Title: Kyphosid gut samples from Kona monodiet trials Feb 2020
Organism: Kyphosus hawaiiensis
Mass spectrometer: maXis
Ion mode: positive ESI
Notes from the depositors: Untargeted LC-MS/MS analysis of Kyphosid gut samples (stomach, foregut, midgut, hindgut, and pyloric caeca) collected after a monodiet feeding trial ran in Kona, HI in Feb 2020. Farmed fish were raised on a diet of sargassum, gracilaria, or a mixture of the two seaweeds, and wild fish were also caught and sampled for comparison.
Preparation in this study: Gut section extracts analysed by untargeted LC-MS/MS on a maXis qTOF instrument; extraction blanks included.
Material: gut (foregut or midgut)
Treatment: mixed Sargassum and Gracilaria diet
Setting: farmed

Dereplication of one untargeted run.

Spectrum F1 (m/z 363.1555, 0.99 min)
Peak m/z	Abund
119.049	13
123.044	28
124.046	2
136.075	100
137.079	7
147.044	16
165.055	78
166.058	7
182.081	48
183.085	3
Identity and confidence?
The ion is C18H23N2O6+. Likely class: Carboxylic acids and derivatives.
Peak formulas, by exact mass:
  182.081 C9H12NO3+
  165.055 C9H9O3+
  147.044 C9H7O2+
  136.075 C8H10NO+
  123.044 C7H7O2+
  119.049 C8H7O+
Ranked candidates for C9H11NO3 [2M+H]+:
  Tyrosine, NC(Cc1ccc(O)cc1)C(=O)O 30%
  something else 70%

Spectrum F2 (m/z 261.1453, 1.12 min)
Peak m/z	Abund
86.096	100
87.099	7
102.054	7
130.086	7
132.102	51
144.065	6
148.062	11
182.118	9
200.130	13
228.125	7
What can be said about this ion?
Ion C11H21N2O5+, likely [M+H]+ of C11H20N2O5; structure open. Likely class: Carboxylic acids and derivatives.
Peak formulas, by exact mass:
  182.118 C10H16NO2+ (CH5NO3 lost)
  144.065 C6H10NO3+
  132.102 C6H14NO2+
  130.086 C6H12NO2+
  86.096 C5H12N+
Ranked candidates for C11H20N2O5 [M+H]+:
  gamma-Glutamylleucine, CC(C)CC(NC(=O)CCC(N)C(=O)O)C(=O)O 22%
  gamma-Glu-Ile, CCC(C)C(NC(=O)CCC(N)C(=O)O)C(=O)O 9%
  2-[[(4S)-4-amino-4-carboxybutanoyl]amino]hexanoic acid, CCCCC(NC(=O)CCC(N)C(=O)O)C(=O)O 5%
  Glu-Leu, CC(C)CC(NC(=O)C(N)CCC(=O)O)C(=O)O 4%
  something else 60%

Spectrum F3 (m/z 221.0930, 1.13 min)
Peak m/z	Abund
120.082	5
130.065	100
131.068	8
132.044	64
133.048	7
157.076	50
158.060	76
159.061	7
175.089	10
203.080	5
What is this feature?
Ion C11H13N2O3+, likely [M+H]+ of C11H12N2O3; structure open. Likely class: Indoles and derivatives.
Peak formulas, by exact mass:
  158.060 C10H8NO+ (CH5NO2 lost)
  157.076 C10H9N2+ (CH2O2 + H2O lost)
  132.044 C8H6NO+ (C3H7NO2 lost)
  130.065 C9H8N+ (C2H5NO3 lost)
Ranked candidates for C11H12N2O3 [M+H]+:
  Oxindolylalanine, NC(CC1C(=O)Nc2ccccc21)C(=O)O 32%
  2-amino-3-(3-hydroxyindol-3-yl)propanoic acid, NC(CC1(O)C=Nc2ccccc21)C(=O)O 5%
  2-(3-amino-2-oxo-3,4-dihydro-1H-quinolin-4-yl)acetic acid, NC1C(=O)Nc2ccccc2C1CC(=O)O 4%
  NC1CC2(O)C(O)c3ccccc3N2C1=O (in silico) 3%
  something else 56%

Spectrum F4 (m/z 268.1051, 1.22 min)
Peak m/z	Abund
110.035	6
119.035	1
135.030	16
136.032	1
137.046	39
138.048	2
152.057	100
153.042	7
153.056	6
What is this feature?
Formula C10H13N5O4, ion [M+H]+. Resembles 2'-Deoxyguanosine (Nc1nc(=O)c2ncn(C3CC(O)C(CO)O3)c2[nH]1) but not peak for peak; possibly an isomer. Compound class: Nucleosides, nucleotides, and analogues > Purine nucleosides.
Peak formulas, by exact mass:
  152.057 C5H6N5O+
  135.030 C5H3N4O+
  110.035 C4H4N3O+

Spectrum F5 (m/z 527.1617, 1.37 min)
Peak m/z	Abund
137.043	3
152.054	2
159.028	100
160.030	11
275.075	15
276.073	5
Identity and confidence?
The ion is C20H24N8NaO8+.
Ranked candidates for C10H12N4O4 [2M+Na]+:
  Deoxyinosine, O=c1[nH]cnc2c1ncn2C1CC(O)C(CO)O1 30%
  O=c1[nH]cnc2c1ncn2C1OC(CO)CC1O 3%
  something else 67%

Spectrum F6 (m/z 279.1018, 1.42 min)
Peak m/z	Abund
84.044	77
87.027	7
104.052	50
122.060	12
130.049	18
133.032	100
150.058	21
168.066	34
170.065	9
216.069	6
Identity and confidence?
Level 3: C10H18N2O5S | [M+H]+ | gamma-Glutamylmethionine or isomer | CSCCC(NC(=O)CCC(N)C(=O)O)C(=O)O. (Organic acids and derivatives > Carboxylic acids and derivatives).
Peak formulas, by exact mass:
  216.069 C9H14NO3S+ (CH5NO2 lost)
  168.066 C8H10NO3+
  150.058 C5H12NO2S+
  133.032 C5H9O2S+
  122.060 C7H8NO+
  104.052 C4H10NS+
  87.027 C4H7S+
  84.044 C4H6NO+

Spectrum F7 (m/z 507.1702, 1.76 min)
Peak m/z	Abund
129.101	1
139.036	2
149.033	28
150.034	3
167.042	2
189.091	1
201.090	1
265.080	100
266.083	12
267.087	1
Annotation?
The ion is C20H28N4NaO10+. Likely class: Pyrimidine nucleosides.
Peak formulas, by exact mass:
  265.080 C10H14N2NaO5+

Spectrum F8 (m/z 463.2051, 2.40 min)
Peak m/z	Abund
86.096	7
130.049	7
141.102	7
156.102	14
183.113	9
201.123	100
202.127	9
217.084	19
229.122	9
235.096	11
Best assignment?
The ion is C18H31N4O10+. Likely class: Polypeptides.
Peak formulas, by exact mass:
  235.096 C13H15O4+
  229.122 C15H17O2+
  217.084 C11H11N3O2+•
  201.123 C9H17N2O3+
  183.113 C9H15N2O2+
  156.102 C8H14NO2+
  141.102 C7H13N2O+
  86.096 C5H12N+

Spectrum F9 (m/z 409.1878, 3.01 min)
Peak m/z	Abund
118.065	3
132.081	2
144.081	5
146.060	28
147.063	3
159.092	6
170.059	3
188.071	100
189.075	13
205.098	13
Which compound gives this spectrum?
The ion is C22H25N4O4+. Likely class: Indoles and derivatives.
Peak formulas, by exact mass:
  205.098 C11H13N2O2+
  188.071 C11H10NO2+
  159.092 C10H11N2+
  146.060 C9H8NO+
  144.081 C10H10N+
Ranked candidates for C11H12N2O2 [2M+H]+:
  Tryptophan, NC(Cc1c[nH]c2ccccc12)C(=O)O 30%
  something else 70%

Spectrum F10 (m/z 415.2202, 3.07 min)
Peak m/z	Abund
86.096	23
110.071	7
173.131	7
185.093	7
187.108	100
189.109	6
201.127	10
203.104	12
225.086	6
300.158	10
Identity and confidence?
Ion C18H31N4O7+, likely [M+H]+ of C18H30N4O7; structure open.
Peak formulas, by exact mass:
  203.104 C11H13N3O+•
  201.127 C14H17O+
  187.108 C8H15N2O3+
  185.093 C8H13N2O3+
  110.071 C5H8N3+
  86.096 C5H12N+

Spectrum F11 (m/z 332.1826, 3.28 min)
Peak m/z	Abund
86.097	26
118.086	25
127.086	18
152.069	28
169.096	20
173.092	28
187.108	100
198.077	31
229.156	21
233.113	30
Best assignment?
Ion C14H26N3O6+, likely [M+H]+ of C14H25N3O6; structure open.
Peak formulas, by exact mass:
  233.113 C9H17N2O5+ (C5H9NO lost)
  187.108 C8H15N2O3+
  173.092 C7H13N2O3+
  169.096 C8H13N2O2+
  127.086 C6H11N2O+
  118.086 C5H12NO2+
  86.097 C5H12N+
Ranked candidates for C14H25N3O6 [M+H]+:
  Asp-Val-Val, CC(C)C(NC(=O)C(NC(=O)C(N)CC(=O)O)C(C)C)C(=O)O 11%
  something else 89%

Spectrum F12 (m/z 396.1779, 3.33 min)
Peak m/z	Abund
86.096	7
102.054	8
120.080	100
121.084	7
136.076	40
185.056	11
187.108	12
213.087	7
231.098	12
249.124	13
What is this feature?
Ion C18H26N3O7+, likely [M+H]+ of C18H25N3O7; structure open.
Peak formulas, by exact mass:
  249.124 C13H17N2O3+
  231.098 C9H15N2O5+
  213.087 C9H13N2O4+
  187.108 C8H15N2O3+
  185.056 C7H9N2O4+
  136.076 C8H10NO+
  120.080 C8H10N+
  86.096 C5H12N+
Ranked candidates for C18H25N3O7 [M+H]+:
  Phe-Glu-Thr, CC(O)C(NC(=O)C(CCC(=O)O)NC(=O)C(N)Cc1ccccc1)C(=O)O 6%
  Glu-Phe-Thr, CC(O)C(NC(=O)C(Cc1ccccc1)NC(=O)C(N)CCC(=O)O)C(=O)O 5%
  something else 89%

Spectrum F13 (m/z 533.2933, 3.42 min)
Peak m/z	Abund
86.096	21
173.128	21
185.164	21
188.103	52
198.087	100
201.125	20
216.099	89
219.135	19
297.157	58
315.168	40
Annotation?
Ion C22H41N6O9+, likely [M+H]+ of C22H40N6O9; structure open.
Peak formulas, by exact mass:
  315.168 C15H25NO6+•
  216.099 C8H14N3O4+
  198.087 C8H12N3O3+
  188.103 C7H14N3O3+
  185.164 C10H21N2O+
  173.128 C8H17N2O2+
  86.096 C5H12N+

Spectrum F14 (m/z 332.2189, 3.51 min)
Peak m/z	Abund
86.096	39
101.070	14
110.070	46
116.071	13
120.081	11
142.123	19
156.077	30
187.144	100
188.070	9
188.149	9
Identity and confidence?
Ion C15H30N3O5+, likely [M+H]+ of C15H29N3O5; structure open.
Peak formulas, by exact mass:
  187.144 C9H19N2O2+
  156.077 C6H10N3O2+
  142.123 C8H16NO+
  120.081 C8H10N+
  116.071 C5H10NO2+
  110.070 C5H8N3+
  101.070 C4H9N2O+
  86.096 C5H12N+
Ranked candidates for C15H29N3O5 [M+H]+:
  Thr-Leu-Val, CC(C)CC(NC(=O)C(N)C(C)O)C(=O)NC(C(=O)O)C(C)C 7%
  Thr-Ile-Val, CCC(C)C(NC(=O)C(N)C(C)O)C(=O)NC(C(=O)O)C(C)C 7%
  something else 86%

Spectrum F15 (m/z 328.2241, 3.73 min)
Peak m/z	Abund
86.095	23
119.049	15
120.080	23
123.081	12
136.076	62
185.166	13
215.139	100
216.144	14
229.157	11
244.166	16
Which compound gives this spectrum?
Ion C16H30N3O4+, likely [M+H]+ of C16H29N3O4; structure open.
Peak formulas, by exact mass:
  244.166 C11H22N3O3+ (C5H8O lost)
  229.157 C14H19N3+•
  215.139 C10H19N2O3+
  136.076 C8H10NO+
  123.081 C8H11O+
  120.080 C8H10N+
  119.049 C8H7O+

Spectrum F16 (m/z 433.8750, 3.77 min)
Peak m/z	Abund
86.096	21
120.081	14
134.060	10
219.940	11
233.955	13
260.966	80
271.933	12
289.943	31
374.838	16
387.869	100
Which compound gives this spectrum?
The ion is C14H10BrClNO2S3+. Likely class: Carboxylic acids and derivatives.
Peak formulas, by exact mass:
  387.869 C13H8BrClNS3+ (CH2O2 lost)
  374.838 C12H5BrClOS3+ (C2H5NO lost)
  271.933 C10H9BrS2+•
  233.955 C10H5BrNO+
  134.060 C8H8NO+

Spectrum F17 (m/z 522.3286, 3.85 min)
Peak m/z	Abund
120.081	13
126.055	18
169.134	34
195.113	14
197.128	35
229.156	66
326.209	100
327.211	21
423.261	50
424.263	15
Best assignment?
Ion C26H44N5O6+, likely [M+H]+ of C26H43N5O6; structure open. Likely class: Polypeptides.
Peak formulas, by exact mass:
  423.261 C21H35N4O5+ (C5H9NO lost)
  229.156 C11H21N2O3+
  197.128 C10H17N2O2+
  195.113 C10H15N2O2+
  169.134 C9H17N2O+
  126.055 C6H8NO2+
  120.081 C8H10N+

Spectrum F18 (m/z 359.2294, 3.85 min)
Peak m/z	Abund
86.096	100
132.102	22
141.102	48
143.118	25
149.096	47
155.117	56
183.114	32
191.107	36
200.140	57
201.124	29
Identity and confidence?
Ion C16H31N4O5+, likely [M+H]+ of C16H30N4O5; structure open.
Peak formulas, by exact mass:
  201.124 C9H17N2O3+
  200.140 C9H18N3O2+
  191.107 C12H15O2+
  183.114 C9H15N2O2+
  155.117 C8H15N2O+
  149.096 C10H13O+
  143.118 C7H15N2O+
  141.102 C7H13N2O+
  132.102 C6H14NO2+
  86.096 C5H12N+

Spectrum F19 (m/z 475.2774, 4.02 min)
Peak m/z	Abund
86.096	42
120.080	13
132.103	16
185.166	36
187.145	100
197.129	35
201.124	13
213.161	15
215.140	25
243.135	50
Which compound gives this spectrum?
Ion C21H39N4O8+, likely [M+H]+ of C21H38N4O8; structure open.
Peak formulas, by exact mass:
  243.135 C11H19N2O4+
  215.140 C10H19N2O3+
  201.124 C9H17N2O3+
  197.129 C10H17N2O2+
  187.145 C9H19N2O2+
  185.166 C10H21N2O+
  120.080 C8H10N+
  86.096 C5H12N+

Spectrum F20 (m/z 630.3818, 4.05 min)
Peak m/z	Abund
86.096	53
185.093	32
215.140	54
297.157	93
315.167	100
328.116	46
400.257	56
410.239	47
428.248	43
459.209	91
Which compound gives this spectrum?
Ion C28H52N7O9+, likely [M+H]+ of C28H51N7O9; structure open.
Peak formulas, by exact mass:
  459.209 C19H31N4O9+
  328.116 C14H14N7O3+
  215.140 C10H19N2O3+
  185.093 C8H13N2O3+
  86.096 C5H12N+
